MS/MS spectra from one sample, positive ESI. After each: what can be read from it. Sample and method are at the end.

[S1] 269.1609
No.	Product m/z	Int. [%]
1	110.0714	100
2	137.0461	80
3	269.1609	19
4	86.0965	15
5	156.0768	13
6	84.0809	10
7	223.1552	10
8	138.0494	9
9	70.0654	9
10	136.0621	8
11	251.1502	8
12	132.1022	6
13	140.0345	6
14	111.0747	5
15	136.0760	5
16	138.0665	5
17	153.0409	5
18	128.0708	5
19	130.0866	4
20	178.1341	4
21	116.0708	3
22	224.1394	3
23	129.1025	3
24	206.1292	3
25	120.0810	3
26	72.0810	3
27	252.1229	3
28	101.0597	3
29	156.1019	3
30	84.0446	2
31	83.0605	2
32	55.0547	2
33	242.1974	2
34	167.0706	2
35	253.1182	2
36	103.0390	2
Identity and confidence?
C12H21N4O3+; most likely C12H20N4O3 as [M+H]+. No structure assigned. Class: Carboxylic acids and derivatives. Confidence 0.97. RT = 0.3 min.
Candidates for C12H20N4O3 [M+H]+, with the chance of each: Histidinyl-Isoleucine, CCC(C)C(NC(=O)C(N)Cc1c[nH]cn1)C(=O)O 12% | Histidinyl-Leucine, CC(C)CC(NC(=O)C(N)Cc1c[nH]cn1)C(=O)O 10% | something else 78%
Assigned peaks: 269.1609 = C12H21N4O3+ (precursor) | 251.1502 = C12H19N4O2+ (loss of H2O) | 223.1552 = C11H19N4O+ (loss of CH2O2) | 156.0768 = C6H10N3O2+ | 153.0409 = C5H5N4O2+ | 140.0345 = C6H6NO3+ | 138.0665 = C6H8N3O+ | 137.0461 = C5H5N4O+ | 136.0760 = C8H10NO+ | 132.1022 = C6H14NO2+ | 128.0708 = C6H10NO2+ | 110.0714 = C5H8N3+ | 86.0965 = C5H12N+ | 84.0809 = C5H10N+ | 70.0654 = C4H8N+

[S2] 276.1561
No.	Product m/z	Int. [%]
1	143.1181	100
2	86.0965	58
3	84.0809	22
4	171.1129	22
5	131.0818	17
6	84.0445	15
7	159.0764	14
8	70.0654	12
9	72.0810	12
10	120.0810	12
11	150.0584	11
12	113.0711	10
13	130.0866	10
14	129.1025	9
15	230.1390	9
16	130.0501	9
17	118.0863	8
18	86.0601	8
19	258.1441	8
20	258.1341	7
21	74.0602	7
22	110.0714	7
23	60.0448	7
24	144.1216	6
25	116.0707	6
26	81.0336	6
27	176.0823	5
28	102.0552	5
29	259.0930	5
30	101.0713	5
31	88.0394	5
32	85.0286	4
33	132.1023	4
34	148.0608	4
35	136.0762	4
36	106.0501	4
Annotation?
C11H22N3O5+; most likely C11H21N3O5 as [M+H]+. No structure assigned. Confidence 0.97. RT = 0.4 min.
Assigned peaks: 258.1441 = C11H20N3O4+ (loss of H2O) | 176.0823 = C9H10N3O+ | 171.1129 = C8H15N2O2+ | 159.0764 = C6H11N2O3+ | 148.0608 = C5H10NO4+ | 143.1181 = C7H15N2O+ | 136.0762 = C8H10NO+ | 132.1023 = C6H14NO2+ | 131.0818 = C5H11N2O2+ | 130.0866 = C6H12NO2+ | 130.0501 = C5H8NO3+ | 129.1025 = C6H13N2O+ | 120.0810 = C8H10N+ | 118.0863 = C5H12NO2+ | 116.0707 = C5H10NO2+ | 113.0711 = C5H9N2O+ | 110.0714 = C5H8N3+ | 102.0552 = C4H8NO2+ | 101.0713 = C4H9N2O+ | 88.0394 = C3H6NO2+ | 86.0965 = C5H12N+ | 86.0601 = C4H8NO+ | 85.0286 = C4H5O2+ | 84.0809 = C5H10N+ | 84.0445 = C4H6NO+ | 81.0336 = C5H5O+ | 74.0602 = C3H8NO+ | 72.0810 = C4H10N+ | 70.0654 = C4H8N+ | 60.0448 = C2H6NO+

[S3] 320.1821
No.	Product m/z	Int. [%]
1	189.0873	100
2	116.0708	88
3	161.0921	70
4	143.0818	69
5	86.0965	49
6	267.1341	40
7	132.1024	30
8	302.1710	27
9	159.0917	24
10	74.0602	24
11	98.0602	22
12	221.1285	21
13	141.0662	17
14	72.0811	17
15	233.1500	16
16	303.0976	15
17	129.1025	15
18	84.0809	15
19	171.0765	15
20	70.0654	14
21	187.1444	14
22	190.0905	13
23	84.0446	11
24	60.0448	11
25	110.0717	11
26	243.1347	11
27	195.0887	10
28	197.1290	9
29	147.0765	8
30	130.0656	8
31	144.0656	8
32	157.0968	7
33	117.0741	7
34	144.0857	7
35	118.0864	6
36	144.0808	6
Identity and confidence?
C13H26N3O6+; most likely C13H25N3O6 as [M+H]+. No structure assigned. Class: Carboxylic acids and derivatives. Confidence 0.97. RT = 0.8 min.
Candidates for C13H25N3O6 [M+H]+, with the chance of each: Ser-Thr-Ile, CCC(C)C(NC(=O)C(NC(=O)C(N)CO)C(C)O)C(=O)O 11% | Ser-Thr-Leu, CC(C)CC(NC(=O)C(NC(=O)C(N)CO)C(C)O)C(=O)O 9% | something else 80%
Assigned peaks: 302.1710 = C13H24N3O5+ (loss of H2O) | 267.1341 = C13H19N2O4+ (loss of 2 H2O + NH3) | 243.1347 = C11H19N2O4+ (loss of C2H7NO2) | 233.1500 = C10H21N2O4+ (loss of C3H5NO2) | 221.1285 = C12H17N2O2+ (loss of CH9NO4) | 197.1290 = C10H17N2O2+ | 189.0873 = C7H13N2O4+ | 187.1444 = C9H19N2O2+ | 171.0765 = C7H11N2O3+ | 161.0921 = C6H13N2O3+ | 159.0917 = C10H11N2+ | 157.0968 = C7H13N2O2+ | 147.0765 = C5H11N2O3+ | 144.0808 = C10H10N+ | 144.0656 = C6H10NO3+ | 143.0818 = C6H11N2O2+ | 141.0662 = C6H9N2O2+ | 132.1024 = C6H14NO2+ | 130.0656 = C9H8N+ | 129.1025 = C6H13N2O+ | 118.0864 = C5H12NO2+ | 116.0708 = C5H10NO2+ | 110.0717 = C5H8N3+ | 98.0602 = C5H8NO+ | 86.0965 = C5H12N+ | 84.0809 = C5H10N+ | 84.0446 = C4H6NO+ | 74.0602 = C3H8NO+ | 72.0811 = C4H10N+ | 70.0654 = C4H8N+ | 60.0448 = C2H6NO+

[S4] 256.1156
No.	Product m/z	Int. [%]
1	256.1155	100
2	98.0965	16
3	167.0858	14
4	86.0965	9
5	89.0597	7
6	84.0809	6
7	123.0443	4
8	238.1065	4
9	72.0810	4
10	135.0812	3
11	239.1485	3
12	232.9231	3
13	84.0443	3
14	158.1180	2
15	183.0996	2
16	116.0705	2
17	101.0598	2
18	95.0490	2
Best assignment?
C10H19NNaO5+; most likely C10H19NO5 as [M+Na]+. No structure assigned. Another ion of the same compound would help confirm this. Confidence 0.93. RT = 1.9 min.
Assigned peaks: 256.1155 = C10H19NNaO5+ (precursor) | 183.0996 = C8H16NaO3+ (loss of C2H3NO2) | 158.1180 = C8H16NO2+ (loss of C2H3NaO3) | 135.0812 = C9H11O+ | 123.0443 = C7H7O2+ | 116.0705 = C5H10NO2+ | 101.0598 = C5H9O2+ | 98.0965 = C6H12N+ | 95.0490 = C6H7O+ | 89.0597 = C4H9O2+ | 86.0965 = C5H12N+ | 84.0809 = C5H10N+ | 84.0443 = C4H6NO+ | 72.0810 = C4H10N+

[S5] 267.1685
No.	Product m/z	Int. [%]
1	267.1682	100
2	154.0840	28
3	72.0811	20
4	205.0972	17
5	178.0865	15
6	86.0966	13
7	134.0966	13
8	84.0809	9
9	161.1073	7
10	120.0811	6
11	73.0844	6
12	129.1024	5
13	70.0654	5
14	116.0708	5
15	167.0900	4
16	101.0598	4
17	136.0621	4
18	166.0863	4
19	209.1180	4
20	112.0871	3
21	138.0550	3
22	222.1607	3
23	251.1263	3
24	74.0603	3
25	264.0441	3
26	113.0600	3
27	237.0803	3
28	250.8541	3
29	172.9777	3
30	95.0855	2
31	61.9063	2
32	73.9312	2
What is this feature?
Composition C12H24N2NaO3+; not identified further. Confidence 0.91. RT = 2.1 min.
Candidates for C12H24N2O3 [M+Na]+, with the chance of each: Leucylleucine, CC(C)CC(N)C(=O)NC(CC(C)C)C(=O)O 8% | H-Ile-Leu-OH, CCC(C)C(N)C(=O)NC(CC(C)C)C(=O)O 6% | Isoleucylisoleucine, CCC(C)C(N)C(=O)NC(C(=O)O)C(C)CC 5% | something else 81%
Assigned peaks: 267.1682 = C12H24N2NaO3+ (precursor) | 166.0863 = C9H12NO2+ | 161.1073 = C10H13N2+ | 154.0840 = C6H13NNaO2+ | 138.0550 = C7H8NO2+ | 134.0966 = C9H12N+ | 129.1024 = C6H13N2O+ | 120.0811 = C8H10N+ | 116.0708 = C5H10NO2+ | 113.0600 = C6H9O2+ | 101.0598 = C5H9O2+ | 95.0855 = C7H11+ | 86.0966 = C5H12N+ | 84.0809 = C5H10N+ | 74.0603 = C3H8NO+ | 72.0811 = C4H10N+ | 70.0654 = C4H8N+

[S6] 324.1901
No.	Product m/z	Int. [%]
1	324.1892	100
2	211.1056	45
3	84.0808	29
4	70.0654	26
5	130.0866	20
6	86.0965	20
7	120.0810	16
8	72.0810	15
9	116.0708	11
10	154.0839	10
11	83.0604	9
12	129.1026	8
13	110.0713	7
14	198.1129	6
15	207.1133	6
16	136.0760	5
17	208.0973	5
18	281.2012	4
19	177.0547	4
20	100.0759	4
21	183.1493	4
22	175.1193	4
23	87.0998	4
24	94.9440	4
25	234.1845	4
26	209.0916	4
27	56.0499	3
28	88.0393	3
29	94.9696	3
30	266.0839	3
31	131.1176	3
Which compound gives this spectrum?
C14H27N3NaO4+; most likely C14H27N3O4 as [M+Na]+. No structure assigned. Another ion of the same compound would help confirm this. Confidence 0.90. RT = 2.2 min.
Assigned peaks: 324.1892 = C14H27N3NaO4+ (precursor) | 211.1056 = C8H16N2NaO3+ | 208.0973 = C11H14NO3+ | 207.1133 = C11H15N2O2+ | 198.1129 = C10H16NO3+ | 183.1493 = C10H19N2O+ | 177.0547 = C10H9O3+ | 154.0839 = C6H13NNaO2+ | 136.0760 = C8H10NO+ | 131.1176 = C6H15N2O+ | 130.0866 = C6H12NO2+ | 129.1026 = C6H13N2O+ | 120.0810 = C8H10N+ | 116.0708 = C5H10NO2+ | 110.0713 = C5H8N3+ | 100.0759 = C5H10NO+ | 88.0393 = C3H6NO2+ | 86.0965 = C5H12N+ | 84.0808 = C5H10N+ | 83.0604 = C4H7N2+ | 72.0810 = C4H10N+ | 70.0654 = C4H8N+ | 56.0499 = C3H6N+

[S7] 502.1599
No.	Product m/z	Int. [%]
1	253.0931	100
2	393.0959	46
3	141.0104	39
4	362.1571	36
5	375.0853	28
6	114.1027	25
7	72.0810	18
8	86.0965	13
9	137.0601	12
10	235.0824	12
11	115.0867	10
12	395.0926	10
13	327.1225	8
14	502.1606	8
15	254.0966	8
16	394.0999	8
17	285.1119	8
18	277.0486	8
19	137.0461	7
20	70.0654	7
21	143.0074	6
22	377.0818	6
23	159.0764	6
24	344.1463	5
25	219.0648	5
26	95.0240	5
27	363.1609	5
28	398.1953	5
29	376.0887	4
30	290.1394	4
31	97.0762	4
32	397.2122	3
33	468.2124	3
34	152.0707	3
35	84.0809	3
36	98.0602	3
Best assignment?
C22H25ClN7O5+; most likely C22H24ClN7O5 as [M+H]+. No structure assigned. Confidence 0.95. RT = 2.7 min.
Candidates for C22H24ClN7O5 [M+H]+, with the chance of each: O=C(O)CCC(CO)Nc1ncc(C(=O)NCc2ncccn2)c(NCc2ccc(O)c(Cl)c2)n1 (in silico) 22% | something else 78%
Assigned peaks: 502.1606 = C22H25ClN7O5+ (precursor) | 398.1953 = C19H24N7O3+ | 393.0959 = C17H18ClN4O5+ | 377.0818 = C20H14ClN4O2+ | 375.0853 = C17H16ClN4O4+ | 362.1571 = C15H20N7O4+ | 344.1463 = C15H18N7O3+ | 277.0486 = C12H10ClN4O2+ | 253.0931 = C10H13N4O4+ | 235.0824 = C10H11N4O3+ | 159.0764 = C6H11N2O3+ | 141.0104 = C7H6ClO+ | 137.0601 = C8H9O2+ | 137.0461 = C5H5N4O+ | 115.0867 = C5H11N2O+ | 114.1027 = C5H12N3+ | 95.0240 = C4H3N2O+ | 86.0965 = C5H12N+ | 72.0810 = C4H10N+ | 70.0654 = C4H8N+

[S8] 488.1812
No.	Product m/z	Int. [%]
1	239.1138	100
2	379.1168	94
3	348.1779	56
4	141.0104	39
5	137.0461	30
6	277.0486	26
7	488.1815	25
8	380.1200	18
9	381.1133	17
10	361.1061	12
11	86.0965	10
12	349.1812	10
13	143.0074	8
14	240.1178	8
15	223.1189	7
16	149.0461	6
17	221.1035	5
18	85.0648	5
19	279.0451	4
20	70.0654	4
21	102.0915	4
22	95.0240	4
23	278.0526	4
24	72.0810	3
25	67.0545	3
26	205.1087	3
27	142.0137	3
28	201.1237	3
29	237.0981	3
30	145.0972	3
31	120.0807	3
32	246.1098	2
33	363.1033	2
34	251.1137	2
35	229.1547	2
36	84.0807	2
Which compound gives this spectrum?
C22H27ClN7O4+; most likely C22H26ClN7O4 as [M+H]+. No structure assigned. Class: Benzene and substituted derivatives. Confidence 0.97. RT = 2.8 min.
Candidates for C22H26ClN7O4 [M+H]+, with the chance of each: O=C(NCc1ncccn1)c1cnc(NC(CO)CCCO)nc1NCc1ccc(O)c(Cl)c1 (in silico) 22% | something else 78%
Assigned peaks: 488.1815 = C22H27ClN7O4+ (precursor) | 379.1168 = C17H20ClN4O4+ | 361.1061 = C17H18ClN4O3+ | 348.1779 = C15H22N7O3+ | 277.0486 = C12H10ClN4O2+ | 239.1138 = C10H15N4O3+ | 223.1189 = C10H15N4O2+ | 221.1035 = C10H13N4O2+ | 149.0461 = C6H5N4O+ | 141.0104 = C7H6ClO+ | 137.0461 = C5H5N4O+ | 102.0915 = C5H12NO+ | 86.0965 = C5H12N+ | 85.0648 = C5H9O+ | 70.0654 = C4H8N+

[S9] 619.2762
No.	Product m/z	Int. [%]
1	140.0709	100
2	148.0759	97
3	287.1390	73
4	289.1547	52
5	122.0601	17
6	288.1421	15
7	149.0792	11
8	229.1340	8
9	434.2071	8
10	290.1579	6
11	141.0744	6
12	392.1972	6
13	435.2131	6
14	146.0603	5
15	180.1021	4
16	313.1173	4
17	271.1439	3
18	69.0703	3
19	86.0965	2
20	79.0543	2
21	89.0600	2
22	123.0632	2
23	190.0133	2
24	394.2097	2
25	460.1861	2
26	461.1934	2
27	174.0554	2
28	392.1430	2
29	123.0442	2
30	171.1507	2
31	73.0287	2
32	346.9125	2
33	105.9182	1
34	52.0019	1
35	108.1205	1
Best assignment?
C33H39N4O8+; most likely C33H38N4O8 as [M+H]+. No structure assigned. Confidence 0.91. RT = 3.6 min.
Candidates for C33H38N4O8 [M+H]+, with the chance of each: C=CC1=C(C)C(Cc2[nH]c(C3c4[nH]c(CC5NC(=O)C(C)=C5CCO)c(C)c4C(=O)C3C(=O)O)c(CCC(=O)O)c2C)NC1=O (in silico) 19% | something else 81%
Assigned peaks: 435.2131 = C22H31N2O7+ | 434.2071 = C25H28N3O4+ | 392.1972 = C23H26N3O3+ | 289.1547 = C16H21N2O3+ | 287.1390 = C16H19N2O3+ | 229.1340 = C14H17N2O+ | 180.1021 = C10H14NO2+ | 148.0759 = C9H10NO+ | 146.0603 = C9H8NO+ | 140.0709 = C7H10NO2+ | 122.0601 = C7H8NO+

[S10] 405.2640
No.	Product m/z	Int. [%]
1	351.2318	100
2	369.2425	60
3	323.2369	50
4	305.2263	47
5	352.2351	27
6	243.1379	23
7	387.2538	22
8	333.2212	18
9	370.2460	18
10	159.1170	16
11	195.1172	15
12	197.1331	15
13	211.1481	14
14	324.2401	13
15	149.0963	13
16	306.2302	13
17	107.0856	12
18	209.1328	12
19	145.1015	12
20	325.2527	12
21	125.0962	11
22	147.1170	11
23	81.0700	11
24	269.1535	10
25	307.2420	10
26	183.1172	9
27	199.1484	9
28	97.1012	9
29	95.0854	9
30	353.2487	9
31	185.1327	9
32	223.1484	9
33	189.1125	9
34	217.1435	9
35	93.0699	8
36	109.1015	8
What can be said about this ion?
Formula C24H36O5, ion [M+H]+. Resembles 3a-7,12-diketo-cholanic-acid (CC(CCC(=O)O)C1CCC2C3C(=O)CC4CC(O)CCC4(C)C3CC(=O)C12C) but not peak for peak; possibly an isomer. Compound class: Lipids and lipid-like molecules / Steroids and steroid derivatives. RT = 3.8 min.
Assigned peaks: 387.2538 = C24H35O4+ (loss of H2O) | 369.2425 = C24H33O3+ (loss of 2 H2O) | 351.2318 = C24H31O2+ (loss of 3 H2O) | 333.2212 = C24H29O+ (loss of H8O4) | 323.2369 = C23H31O+ (loss of CH6O4) | 305.2263 = C23H29+ | 243.1379 = C16H19O2+ | 211.1481 = C16H19+ | 209.1328 = C16H17+ | 199.1484 = C15H19+ | 197.1331 = C15H17+ | 195.1172 = C15H15+ | 185.1327 = C14H17+ | 183.1172 = C14H15+ | 159.1170 = C12H15+ | 149.0963 = C10H13O+ | 147.1170 = C11H15+ | 145.1015 = C11H13+ | 109.1015 = C8H13+ | 107.0856 = C8H11+ | 95.0854 = C7H11+ | 93.0699 = C7H9+

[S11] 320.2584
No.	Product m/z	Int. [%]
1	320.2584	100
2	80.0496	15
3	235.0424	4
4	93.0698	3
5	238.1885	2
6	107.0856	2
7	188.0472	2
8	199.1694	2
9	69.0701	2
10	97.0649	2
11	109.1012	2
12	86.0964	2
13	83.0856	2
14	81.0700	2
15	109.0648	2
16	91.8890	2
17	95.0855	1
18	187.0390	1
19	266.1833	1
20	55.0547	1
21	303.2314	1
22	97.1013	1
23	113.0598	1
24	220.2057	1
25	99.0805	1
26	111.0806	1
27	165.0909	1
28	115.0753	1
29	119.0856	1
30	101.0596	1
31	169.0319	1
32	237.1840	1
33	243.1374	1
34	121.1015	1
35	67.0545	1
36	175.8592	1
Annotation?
Composition C20H34NO2+; not identified further. Confidence 0.99. RT = 4.0 min.
Candidates for C20H34NO2 [M]+, with the chance of each: 15-pyridin-1-ium-1-ylpentadecanoic acid, O=C(O)CCCCCCCCCCCCCC[n+]1ccccc1 40% | something else 60%
Assigned peaks: 320.2584 = C20H34NO2+ (precursor) | 303.2314 = C20H31O2+ (loss of NH3) | 220.2057 = C15H26N+ | 199.1694 = C12H23O2+ | 165.0909 = C10H13O2+ | 121.1015 = C9H13+ | 119.0856 = C9H11+ | 115.0753 = C6H11O2+ | 113.0598 = C6H9O2+ | 111.0806 = C7H11O+ | 109.1012 = C8H13+ | 109.0648 = C7H9O+ | 107.0856 = C8H11+ | 101.0596 = C5H9O2+ | 99.0805 = C6H11O+ | 97.1013 = C7H13+ | 97.0649 = C6H9O+ | 95.0855 = C7H11+ | 93.0698 = C7H9+ | 86.0964 = C5H12N+ | 83.0856 = C6H11+ | 81.0700 = C6H9+ | 80.0496 = C5H6N+ | 69.0701 = C5H9+ | 67.0545 = C5H7+ | 55.0547 = C4H7+

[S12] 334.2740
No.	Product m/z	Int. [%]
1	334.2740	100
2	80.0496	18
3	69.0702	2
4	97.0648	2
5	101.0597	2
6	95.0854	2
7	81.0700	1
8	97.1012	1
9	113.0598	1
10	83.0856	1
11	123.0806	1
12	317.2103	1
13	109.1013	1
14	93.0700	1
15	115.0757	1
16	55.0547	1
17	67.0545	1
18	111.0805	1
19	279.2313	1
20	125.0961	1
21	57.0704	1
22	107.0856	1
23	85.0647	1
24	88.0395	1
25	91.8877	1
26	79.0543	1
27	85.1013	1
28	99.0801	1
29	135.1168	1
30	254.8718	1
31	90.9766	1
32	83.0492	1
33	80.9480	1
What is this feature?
C21H36NO2+; most likely C21H36NO2 as [M]+. No structure assigned. Confidence 0.82. RT = 4.2 min.
Candidates for C21H36NO2 [M]+, with the chance of each: 16-pyridin-1-ium-1-ylhexadecanoic acid, O=C(O)CCCCCCCCCCCCCCC[n+]1ccccc1 31% | something else 69%
Assigned peaks: 334.2740 = C21H36NO2+ (precursor) | 279.2313 = C18H31O2+ (loss of C3H5N) | 125.0961 = C8H13O+ | 123.0806 = C8H11O+ | 115.0757 = C6H11O2+ | 113.0598 = C6H9O2+ | 111.0805 = C7H11O+ | 109.1013 = C8H13+ | 107.0856 = C8H11+ | 101.0597 = C5H9O2+ | 97.1012 = C7H13+ | 97.0648 = C6H9O+ | 95.0854 = C7H11+ | 93.0700 = C7H9+ | 83.0856 = C6H11+ | 81.0700 = C6H9+ | 80.0496 = C5H6N+ | 69.0702 = C5H9+ | 67.0545 = C5H7+ | 57.0704 = C4H9+ | 55.0547 = C4H7+

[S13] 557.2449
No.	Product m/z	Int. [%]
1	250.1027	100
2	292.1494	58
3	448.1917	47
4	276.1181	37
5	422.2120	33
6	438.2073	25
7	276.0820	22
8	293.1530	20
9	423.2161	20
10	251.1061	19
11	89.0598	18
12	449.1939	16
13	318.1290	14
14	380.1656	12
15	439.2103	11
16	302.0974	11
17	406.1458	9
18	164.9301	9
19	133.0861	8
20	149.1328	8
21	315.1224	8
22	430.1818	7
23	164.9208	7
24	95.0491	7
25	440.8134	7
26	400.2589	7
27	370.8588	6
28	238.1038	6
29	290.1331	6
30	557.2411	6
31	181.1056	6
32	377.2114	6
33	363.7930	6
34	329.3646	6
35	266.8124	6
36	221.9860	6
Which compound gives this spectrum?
C33H34FN2O5+; most likely C33H33FN2O5 as [M+H]+. No structure assigned. Class: Pyrroles. Confidence 0.95. RT = 5.0 min.
Candidates for C33H33FN2O5 [M+H]+, with the chance of each: O-Hydroxyatorvastatin lactone, CC(C)c1c(C(=O)Nc2ccccc2O)c(-c2ccccc2)c(-c2ccc(F)cc2)n1CCC1CC(O)CC(=O)O1 16% | P-Hydroxyatorvastatin lactone, CC(C)c1c(C(=O)Nc2ccc(O)cc2)c(-c2ccccc2)c(-c2ccc(F)cc2)n1CCC1CC(O)CC(=O)O1 9% | something else 75%
Assigned peaks: 557.2411 = C33H34FN2O5+ (precursor) | 423.2161 = C26H31O5+ | 315.1224 = C18H19O5+ | 292.1494 = C20H19FN+ | 290.1331 = C20H17FN+ | 276.1181 = C19H15FN+ | 250.1027 = C17H13FN+ | 238.1038 = C16H13FN+ | 95.0491 = C6H7O+

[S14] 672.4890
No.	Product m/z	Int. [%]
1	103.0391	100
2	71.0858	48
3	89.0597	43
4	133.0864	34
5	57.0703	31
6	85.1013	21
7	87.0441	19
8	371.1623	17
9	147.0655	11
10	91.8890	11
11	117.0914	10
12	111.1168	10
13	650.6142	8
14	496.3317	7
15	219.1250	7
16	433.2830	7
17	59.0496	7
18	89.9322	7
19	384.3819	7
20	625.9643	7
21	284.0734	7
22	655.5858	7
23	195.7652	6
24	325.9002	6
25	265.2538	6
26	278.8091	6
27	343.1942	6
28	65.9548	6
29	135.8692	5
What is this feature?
C33H70NO12+; most likely C33H66O12 as [M+NH4]+. No structure assigned. Class: Carboxylic acids and derivatives. Confidence 0.94. RT = 6.0 min.
Candidates for C33H66O12 [M+NH4]+, with the chance of each: CCCCCCCCCCCCCOCCOCCOCCOCCOCCOCCOCCOCCOCCOCC(=O)O 52% | something else 48%
Assigned peaks: 265.2538 = C18H33O+ | 147.0655 = C6H11O4+ | 133.0864 = C6H13O3+ | 117.0914 = C6H13O2+ | 111.1168 = C8H15+ | 103.0391 = C4H7O3+ | 89.0597 = C4H9O2+ | 87.0441 = C4H7O2+ | 85.1013 = C6H13+ | 71.0858 = C5H11+ | 59.0496 = C3H7O+ | 57.0703 = C4H9+

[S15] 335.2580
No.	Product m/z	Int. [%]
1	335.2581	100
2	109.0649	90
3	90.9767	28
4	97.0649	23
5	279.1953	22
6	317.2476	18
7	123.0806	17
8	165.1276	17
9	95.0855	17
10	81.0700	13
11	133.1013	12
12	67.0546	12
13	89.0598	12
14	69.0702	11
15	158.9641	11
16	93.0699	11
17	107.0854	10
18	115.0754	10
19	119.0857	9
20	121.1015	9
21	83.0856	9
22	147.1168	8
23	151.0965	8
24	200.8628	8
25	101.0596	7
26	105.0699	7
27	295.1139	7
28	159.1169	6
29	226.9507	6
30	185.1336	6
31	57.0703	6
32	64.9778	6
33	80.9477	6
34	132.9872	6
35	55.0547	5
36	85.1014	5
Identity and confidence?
Composition C21H35O3+; not identified further. Confidence 0.98. RT = 6.6 min.
Assigned peaks: 335.2581 = C21H35O3+ (precursor) | 317.2476 = C21H33O2+ (loss of H2O) | 279.1953 = C17H27O3+ (loss of C4H8) | 165.1276 = C11H17O+ | 159.1169 = C12H15+ | 147.1168 = C11H15+ | 133.1013 = C10H13+ | 123.0806 = C8H11O+ | 121.1015 = C9H13+ | 119.0857 = C9H11+ | 115.0754 = C6H11O2+ | 109.0649 = C7H9O+ | 107.0854 = C8H11+ | 105.0699 = C8H9+ | 101.0596 = C5H9O2+ | 97.0649 = C6H9O+ | 95.0855 = C7H11+ | 93.0699 = C7H9+ | 85.1014 = C6H13+ | 83.0856 = C6H11+ | 81.0700 = C6H9+ | 69.0702 = C5H9+ | 67.0546 = C5H7+ | 57.0703 = C4H9+ | 55.0547 = C4H7+

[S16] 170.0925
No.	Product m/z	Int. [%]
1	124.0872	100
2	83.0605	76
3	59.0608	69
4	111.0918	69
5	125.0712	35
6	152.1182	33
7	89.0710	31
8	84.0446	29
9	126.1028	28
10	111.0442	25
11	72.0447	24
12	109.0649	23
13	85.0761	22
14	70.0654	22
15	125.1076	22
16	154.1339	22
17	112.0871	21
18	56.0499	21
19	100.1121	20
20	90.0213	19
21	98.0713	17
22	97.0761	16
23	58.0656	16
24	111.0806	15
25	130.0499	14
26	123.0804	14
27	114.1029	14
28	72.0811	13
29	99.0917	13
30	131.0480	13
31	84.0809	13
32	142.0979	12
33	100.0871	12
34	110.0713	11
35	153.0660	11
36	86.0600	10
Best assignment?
C7H12N3O2+; most likely C7H11N3O2 as [M+H]+. No structure assigned. Confidence 0.79. RT = 8.0 min.
Candidates, with the chance of each: 1-Methyl-L-histidine, Cn1cnc(CC(N)C(=O)O)c1 as [M+H]+ 6% | 3-methylhistidine, C[n+]1c[nH]cc1CC(N)C(=O)O as [M+H]+ 6% | 2-(1H-imidazol-5-ylmethylamino)propanoic acid, CC(NCc1cnc[nH]1)C(=O)O as [M+H]+ 4% | something else 84%
Assigned peaks: 153.0660 = C7H9N2O2+ (loss of NH3) | 142.0979 = C6H12N3O+ (loss of CO) | 126.1028 = C6H12N3+ (loss of CO2) | 125.0712 = C6H9N2O+ (loss of CH3NO) | 124.0872 = C6H10N3+ (loss of CH2O2) | 114.1029 = C5H12N3+ (loss of C2O2) | 112.0871 = C5H10N3+ (loss of C2H2O2) | 111.0918 = C6H11N2+ (loss of CHNO2) | 111.0442 = C6H7O2+ (loss of CH5N3) | 110.0713 = C5H8N3+ (loss of C2H4O2) | 100.0871 = C4H10N3+ (loss of C3H2O2) | 99.0917 = C5H11N2+ (loss of C2HNO2) | 98.0713 = C4H8N3+ (loss of C3H4O2) | 97.0761 = C5H9N2+ (loss of C2H3NO2) | 89.0710 = C3H9N2O+ (loss of C4H3NO) | 86.0600 = C4H8NO+ (loss of C3H4N2O) | 85.0761 = C4H9N2+ (loss of C3H3NO2) | 84.0809 = C5H10N+ (loss of C2H2N2O2) | 84.0446 = C4H6NO+ (loss of C3H6N2O) | 83.0605 = C4H7N2+ (loss of C3H5NO2) | 72.0811 = C4H10N+ (loss of C3H2N2O2) | 72.0447 = C3H6NO+ (loss of C4H6N2O) | 70.0654 = C4H8N+ | 59.0608 = C2H7N2+ | 58.0656 = C3H8N+ | 56.0499 = C3H6N+
